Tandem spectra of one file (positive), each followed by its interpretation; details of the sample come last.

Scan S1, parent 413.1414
weak (0-15%):
137.0654, 163.0445, 183.0623, 190.1436, 282.1011
strong (15-100%):
120.0654 [C4H10NO3+ (piece *NC(C(=O)O)C(C)O)], 136.0616 [C5H6N5+ protonated adenine], 162.0410 [C6H4N5O+], 281.0984 [C10H13N6O4+ (piece *n1cnc2c(NC(=O)NC(C(=O)O)C(C)O)ncnc21)]
-> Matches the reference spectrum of N6-Threonylcarbamoyladenosine. Formula C15H20N6O8, ion [M+H]+, structure CC(O)C(NC(=O)Nc1ncnc2c1ncn2C1OC(CO)C(O)C1O)C(=O)O. RT 93 s.

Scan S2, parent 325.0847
weak (0-15%):
61.0400, 122.0268 [C3H8NO2S+], 135.0634, 163.0585, 164.0373 [C5H10NO3S+], 221.0870, 265.0772, 280.1647
strong (15-100%):
134.0599 [C8H8NO+], 162.0549 [C9H8NO2+]
-> Likely formula C14H16N2O5S ([M+H]+, ion C14H17N2O5S+). RT 94 s.

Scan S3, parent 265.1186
weak (0-15%):
61.0400, 71.0857, 91.0540 [C7H7+], 116.0701, 129.0657 [C5H9N2O2+], 134.0270, 136.0755 [C8H10NO+], 147.0766 [C5H11N2O3+], 177.9672, 224.0946
strong (15-100%):
84.0445 [C4H6NO+], 126.0218, 130.0497 [C5H8NO3+], 225.0732
-> Tentative: Phenylacetylglutamine (C13H16N2O4, [M+H]+), NC(=O)CCC(NC(=O)Cc1ccccc1)C(=O)O, or a close isomer. RT 96 s.

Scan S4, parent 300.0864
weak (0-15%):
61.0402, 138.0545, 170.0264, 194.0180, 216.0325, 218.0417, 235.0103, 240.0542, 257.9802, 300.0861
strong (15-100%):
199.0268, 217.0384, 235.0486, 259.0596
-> Unknown. RT 96 s.

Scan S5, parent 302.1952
weak (0-15%):
60.0812 [C3H10N+], 130.0498, 141.0904 [C8H13O2+], 159.1017 [C8H15O3+], 172.0433, 243.0826, 243.1222
strong (15-100%):
61.0401, 85.0284 [C4H5O2+], 95.0854 [C7H11+], 123.0801 [C8H11O+], 162.0549 [C9H8NO2+], 225.1121 [C12H17O4+ (C3H11NO lost)], 302.1956 [precursor]
-> CAR 8:1;O, C15H27NO5, [M+H]+; acylcarnitine by its class-specific fragments. The places of the oxygens and of any double bond are not determined. RT 97 s.

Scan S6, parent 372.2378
weak (0-15%):
60.0812 [C3H10N+], 61.0400, 91.0540, 105.0697 [C8H9+], 125.0594 [C7H9O2+], 131.0853 [C10H11+], 134.1043, 147.1169 [C11H15+], 175.1115 [C12H15O+], 193.1217 [C12H17O2+], 277.1432 [C16H21O4+ (C3H13NO2 lost)]
strong (15-100%):
85.0285 [C4H5O2+], 133.1011 [C10H13+], 372.2377 [precursor]
-> acylcarnitine; CAR 12:2;O2; C19H33NO6; [M+H]+. Only the carbons, unsaturation and extra oxygens of the chain are known. RT 98 s.

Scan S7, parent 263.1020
weak (0-15%):
70.0654 [C4H8N+], 130.0498 [C5H8NO3+], 130.0645 [C9H8N+], 158.0602 [C10H8NO+], 158.0795, 217.0978 [C12H13N2O2+ (CH2O2 lost)], 245.0921 [C13H13N2O3+ (H2O lost)], 263.1043 [precursor]
strong (15-100%):
116.0705 [C5H10NO2+], 120.0807 [C8H10N+], 157.0760 [C10H9N2+], 175.0865 [C10H11N2O+ (C3H4O3 lost)], 203.0812 [C11H11N2O2+ (C2H4O2 lost)], 221.0921 [C11H13N2O3+ (C2H2O lost)]
-> Likely formula C13H14N2O4 ([M+H]+, ion C13H15N2O4+). RT 100 s.
Possible structures for C13H14N2O4 [M+H]+ (probability): CC(=O)N1C(C(=O)O)CC2(O)c3ccccc3NC12 (0.40); 2-acetamido-3-(2-oxo-1,3-dihydroindol-3-yl)propanoic acid, CC(=O)NC(CC1C(=O)Nc2ccccc21)C(=O)O (0.16); not listed (0.44)

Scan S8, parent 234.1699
weak (0-15%):
156.1381, 174.1488, 176.0701, 234.1697 [precursor]
strong (15-100%):
76.0395 [C2H6NO2+], 91.0542 [C7H7+], 194.0809
-> Tentative composition C11H24NO4+. RT 100 s.

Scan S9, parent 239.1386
weak (0-15%):
91.0543 [C7H7+], 119.0851, 121.0643 [C8H9O+], 137.0957 [C9H13O+], 147.0807, 165.0912 [C10H13O2+ (C2H6N2O lost)], 193.0873, 194.0815 [C10H12NO3+ (C2H7N lost)], 220.0974, 221.0783
strong (15-100%):
61.0400, 76.0394 [C2H6NO2+], 105.0334 [C7H5O+], 180.0652 [C9H10NO3+ (C3H9N lost)]
-> Likely formula C12H15NO3 ([M+NH4]+, ion C12H19N2O3+). RT 101 s.

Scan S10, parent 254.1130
weak (0-15%):
77.0427, 92.0574, 176.0701, 195.0842
strong (15-100%):
76.0394 [C2H6NO2+], 91.0541 [C7H7+], 194.0808 [C10H12NO3+ (CH4N2O lost)]
-> Level 4: C11H16N3O4+. RT 102 s.

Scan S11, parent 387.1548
weak (0-15%):
77.0429, 92.0575, 162.0546, 176.0700, 195.0844, 347.0672
strong (15-100%):
76.0395 [C2H6NO2+], 91.0541 [C7H7+], 194.0809 [C10H12NO3+]
-> Composition C20H23N2O6+; not identified further. RT 103 s.

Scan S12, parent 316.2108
weak (0-15%):
62.0604 [C2H8NO+], 81.0700 [C6H9+], 84.0807, 85.0284, 103.0945, 115.0385, 128.1066
strong (15-100%):
102.0912 [C5H12NO+], 123.1167 [C9H15+], 316.2111 [precursor]
-> Likely formula C16H29NO5 ([M+H]+, ion C16H30NO5+). RT 103 s.
Possible structures for C16H29NO5 [M+H]+ (probability): COC(=O)CCC(=O)OCCN1C(C)(C)CC(O)CC1(C)C (0.11); CC1(C)CC(OC(=O)CCCC(=O)O)CC(C)(C)N1CCO (in silico) (0.03); COC(=O)CCC(=O)OC1CC(C)(C)N(CCO)C(C)(C)C1 (in silico) (0.03); not listed (0.83)

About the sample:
Source: Rattus norvegicus
MS platform: Q Exactive
Preparation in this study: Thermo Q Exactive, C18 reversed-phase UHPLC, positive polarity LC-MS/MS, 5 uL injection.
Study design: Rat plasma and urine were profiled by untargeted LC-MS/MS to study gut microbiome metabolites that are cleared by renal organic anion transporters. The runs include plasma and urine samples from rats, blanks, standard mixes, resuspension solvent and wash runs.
Material: urine
Method: C18 RP-UHPLC, Q Exactive, positive mode
Keywords: Urine, Plasma, metabolomics
Repository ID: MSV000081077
